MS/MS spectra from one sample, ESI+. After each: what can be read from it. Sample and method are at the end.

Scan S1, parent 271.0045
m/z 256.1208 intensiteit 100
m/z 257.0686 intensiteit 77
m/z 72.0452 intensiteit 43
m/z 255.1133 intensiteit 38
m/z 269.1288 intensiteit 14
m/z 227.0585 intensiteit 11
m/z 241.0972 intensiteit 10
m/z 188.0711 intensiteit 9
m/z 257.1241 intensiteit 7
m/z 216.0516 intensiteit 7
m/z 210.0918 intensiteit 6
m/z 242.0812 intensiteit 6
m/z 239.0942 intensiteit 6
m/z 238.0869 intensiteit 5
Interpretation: No annotation. It comes off at 1133 s.

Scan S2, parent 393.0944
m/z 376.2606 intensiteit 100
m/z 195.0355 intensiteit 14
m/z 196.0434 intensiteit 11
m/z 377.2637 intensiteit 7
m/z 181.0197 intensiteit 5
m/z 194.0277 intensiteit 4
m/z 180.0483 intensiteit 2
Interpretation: Unassigned. It comes off at 1135 s.

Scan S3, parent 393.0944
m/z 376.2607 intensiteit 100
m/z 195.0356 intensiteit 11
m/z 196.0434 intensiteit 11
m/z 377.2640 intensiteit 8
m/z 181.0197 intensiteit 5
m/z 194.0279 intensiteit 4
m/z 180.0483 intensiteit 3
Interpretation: Unassigned. It comes off at 1136 s.

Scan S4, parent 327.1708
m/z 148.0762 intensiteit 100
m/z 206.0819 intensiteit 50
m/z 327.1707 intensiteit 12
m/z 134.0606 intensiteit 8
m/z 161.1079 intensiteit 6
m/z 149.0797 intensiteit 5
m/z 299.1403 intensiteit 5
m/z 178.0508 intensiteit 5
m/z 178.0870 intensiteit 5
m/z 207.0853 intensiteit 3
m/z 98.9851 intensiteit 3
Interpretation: C19H23N2O3+; most likely C19H22N2O3 as [M+H]+. No structure assigned. (p = 0.99). It comes off at 1165 s.
Annotated peaks: m/z 134.0606 C8H8NO+; m/z 148.0762 C9H10NO+; m/z 161.1079 C10H13N2+; m/z 178.0508 C9H8NO3+; m/z 178.0870 C10H12NO2+; m/z 206.0819 C11H12NO3+; m/z 299.1403 C17H19N2O3+ loss of C2H4; m/z 327.1707 C19H23N2O3+ (precursor)

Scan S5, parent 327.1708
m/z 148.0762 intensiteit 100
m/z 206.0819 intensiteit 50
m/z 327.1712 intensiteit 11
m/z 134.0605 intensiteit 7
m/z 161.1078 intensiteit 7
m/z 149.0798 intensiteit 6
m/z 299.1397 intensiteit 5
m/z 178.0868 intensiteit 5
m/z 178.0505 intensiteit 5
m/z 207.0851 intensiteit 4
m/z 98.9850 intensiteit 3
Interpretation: C19H23N2O3+; most likely C19H22N2O3 as [M+H]+. No structure assigned. (p = 0.99). It comes off at 1166 s.
Annotated peaks: m/z 134.0605 C8H8NO+; m/z 148.0762 C9H10NO+; m/z 161.1078 C10H13N2+; m/z 178.0505 C9H8NO3+; m/z 178.0868 C10H12NO2+; m/z 206.0819 C11H12NO3+; m/z 299.1397 C17H19N2O3+ loss of C2H4; m/z 327.1712 C19H23N2O3+ (precursor)

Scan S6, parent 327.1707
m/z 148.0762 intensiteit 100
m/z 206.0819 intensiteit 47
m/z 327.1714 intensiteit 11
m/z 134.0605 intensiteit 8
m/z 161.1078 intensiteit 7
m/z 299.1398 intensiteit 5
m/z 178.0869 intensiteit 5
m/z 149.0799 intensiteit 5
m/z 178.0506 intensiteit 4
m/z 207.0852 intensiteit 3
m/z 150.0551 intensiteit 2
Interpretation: C19H23N2O3+; most likely C19H22N2O3 as [M+H]+. No structure assigned. Class: Benzene and substituted derivatives. (p = 0.99). It comes off at 1167 s.
Annotated peaks: m/z 134.0605 C8H8NO+; m/z 148.0762 C9H10NO+; m/z 161.1078 C10H13N2+; m/z 178.0506 C9H8NO3+; m/z 178.0869 C10H12NO2+; m/z 206.0819 C11H12NO3+; m/z 299.1398 C17H19N2O3+ loss of C2H4; m/z 327.1714 C19H23N2O3+ (precursor)

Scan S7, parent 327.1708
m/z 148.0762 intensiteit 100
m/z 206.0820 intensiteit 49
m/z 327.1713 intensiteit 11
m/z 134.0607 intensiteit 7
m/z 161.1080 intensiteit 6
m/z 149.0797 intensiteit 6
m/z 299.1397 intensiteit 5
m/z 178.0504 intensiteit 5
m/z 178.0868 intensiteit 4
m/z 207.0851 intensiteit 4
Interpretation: C19H23N2O3+; most likely C19H22N2O3 as [M+H]+. No structure assigned. (p = 0.99). It comes off at 1167 s.
Annotated peaks: m/z 134.0607 C8H8NO+; m/z 148.0762 C9H10NO+; m/z 161.1080 C10H13N2+; m/z 178.0504 C9H8NO3+; m/z 178.0868 C10H12NO2+; m/z 206.0820 C11H12NO3+; m/z 327.1713 C19H23N2O3+ (precursor)

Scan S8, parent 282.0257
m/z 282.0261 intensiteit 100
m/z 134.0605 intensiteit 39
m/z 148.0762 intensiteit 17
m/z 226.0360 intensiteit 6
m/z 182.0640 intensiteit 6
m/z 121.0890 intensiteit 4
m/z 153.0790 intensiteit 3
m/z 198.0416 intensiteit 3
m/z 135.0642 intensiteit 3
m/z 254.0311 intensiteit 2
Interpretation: Level 4: C12H11NO3S2 | [M+H]+. It comes off at 1169 s.
Annotated peaks: m/z 134.0605 C8H8NO+; m/z 148.0762 C9H10NO+; m/z 182.0640 C9H12NOS+ loss of C3O2S; m/z 198.0416 C9H12NS2+ loss of C3O3; m/z 226.0360 C10H12NOS2+ loss of C2O2; m/z 254.0311 C11H12NO2S2+ loss of CO; m/z 282.0261 C12H12NO3S2+ (precursor)

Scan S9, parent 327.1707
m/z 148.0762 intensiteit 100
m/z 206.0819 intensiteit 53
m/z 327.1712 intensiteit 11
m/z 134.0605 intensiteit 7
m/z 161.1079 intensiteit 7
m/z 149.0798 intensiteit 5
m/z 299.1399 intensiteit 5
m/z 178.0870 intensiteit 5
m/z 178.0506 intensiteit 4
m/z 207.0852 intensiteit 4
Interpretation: C19H23N2O3+; most likely C19H22N2O3 as [M+H]+. No structure assigned. (p = 0.99). It comes off at 1169 s.
Annotated peaks: m/z 134.0605 C8H8NO+; m/z 148.0762 C9H10NO+; m/z 161.1079 C10H13N2+; m/z 178.0506 C9H8NO3+; m/z 178.0870 C10H12NO2+; m/z 206.0819 C11H12NO3+; m/z 299.1399 C17H19N2O3+ loss of C2H4; m/z 327.1712 C19H23N2O3+ (precursor)

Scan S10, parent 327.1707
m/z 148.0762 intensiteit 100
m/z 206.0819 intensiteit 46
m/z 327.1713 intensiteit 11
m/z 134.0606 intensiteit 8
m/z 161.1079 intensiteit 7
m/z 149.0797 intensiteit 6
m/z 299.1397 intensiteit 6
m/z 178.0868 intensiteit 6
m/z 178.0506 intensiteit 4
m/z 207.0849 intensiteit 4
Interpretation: C19H23N2O3+; most likely C19H22N2O3 as [M+H]+. No structure assigned. (p = 0.99). It comes off at 1170 s.
Annotated peaks: m/z 134.0606 C8H8NO+; m/z 148.0762 C9H10NO+; m/z 161.1079 C10H13N2+; m/z 178.0506 C9H8NO3+; m/z 178.0868 C10H12NO2+; m/z 206.0819 C11H12NO3+; m/z 327.1713 C19H23N2O3+ (precursor)

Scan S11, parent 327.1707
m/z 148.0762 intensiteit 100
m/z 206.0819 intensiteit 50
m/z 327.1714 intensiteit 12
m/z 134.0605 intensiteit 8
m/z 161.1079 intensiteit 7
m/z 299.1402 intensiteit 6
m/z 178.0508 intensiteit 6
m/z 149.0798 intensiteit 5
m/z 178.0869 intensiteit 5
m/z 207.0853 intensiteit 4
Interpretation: C19H23N2O3+; most likely C19H22N2O3 as [M+H]+. No structure assigned. (p = 0.99). It comes off at 1171 s.
Annotated peaks: m/z 134.0605 C8H8NO+; m/z 148.0762 C9H10NO+; m/z 161.1079 C10H13N2+; m/z 178.0508 C9H8NO3+; m/z 178.0869 C10H12NO2+; m/z 206.0819 C11H12NO3+; m/z 299.1402 C17H19N2O3+ loss of C2H4; m/z 327.1714 C19H23N2O3+ (precursor)

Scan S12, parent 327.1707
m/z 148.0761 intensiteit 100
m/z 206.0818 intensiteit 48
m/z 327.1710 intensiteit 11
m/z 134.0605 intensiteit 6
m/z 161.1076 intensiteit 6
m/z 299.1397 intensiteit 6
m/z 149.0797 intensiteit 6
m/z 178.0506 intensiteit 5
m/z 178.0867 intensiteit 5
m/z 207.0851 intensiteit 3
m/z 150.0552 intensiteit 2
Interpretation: C19H23N2O3+; most likely C19H22N2O3 as [M+H]+. No structure assigned. (p = 0.99). It comes off at 1172 s.
Annotated peaks: m/z 134.0605 C8H8NO+; m/z 148.0761 C9H10NO+; m/z 161.1076 C10H13N2+; m/z 178.0506 C9H8NO3+; m/z 178.0867 C10H12NO2+; m/z 206.0818 C11H12NO3+; m/z 299.1397 C17H19N2O3+ loss of C2H4; m/z 327.1710 C19H23N2O3+ (precursor)

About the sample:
Source given for the study: environmental samples
Sample metadata: method: hydroxyl derivatization
Dataset: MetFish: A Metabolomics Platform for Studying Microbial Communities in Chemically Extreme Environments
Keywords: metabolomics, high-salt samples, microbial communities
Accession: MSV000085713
